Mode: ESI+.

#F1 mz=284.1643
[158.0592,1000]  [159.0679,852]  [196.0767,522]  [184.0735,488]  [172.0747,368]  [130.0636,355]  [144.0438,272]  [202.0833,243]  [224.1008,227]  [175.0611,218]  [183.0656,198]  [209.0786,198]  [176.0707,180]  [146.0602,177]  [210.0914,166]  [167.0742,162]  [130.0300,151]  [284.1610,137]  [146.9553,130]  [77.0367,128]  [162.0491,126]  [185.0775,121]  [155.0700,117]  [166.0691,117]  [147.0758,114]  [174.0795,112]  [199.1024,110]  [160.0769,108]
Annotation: Formula only (level 4): C18H21NO2, [M+H]+. It comes off at 348 s.
Fragment ions: 130.0636 = C9H8N+; 144.0438 = C9H6NO+; 146.0602 = C9H8NO+; 158.0592 = C10H8NO+; 172.0747 = C11H10NO+; 176.0707 = C10H10NO2+; 196.0767 = C13H10NO+ loss of C5H12O; 210.0914 = C14H12NO+ loss of C4H10O; 284.1610 = C18H22NO2+ (precursor)

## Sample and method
Species named by the depositors: Homo sapiens
Acquired on: maXis
Preparation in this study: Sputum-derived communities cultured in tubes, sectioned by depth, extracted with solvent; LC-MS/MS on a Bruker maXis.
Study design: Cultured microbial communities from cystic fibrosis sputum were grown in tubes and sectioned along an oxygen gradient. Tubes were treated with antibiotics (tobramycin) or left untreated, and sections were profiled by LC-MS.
Material: sputum culture section
Project: 3D WinCF Tubes
Keywords: cystic fibrosis
MassIVE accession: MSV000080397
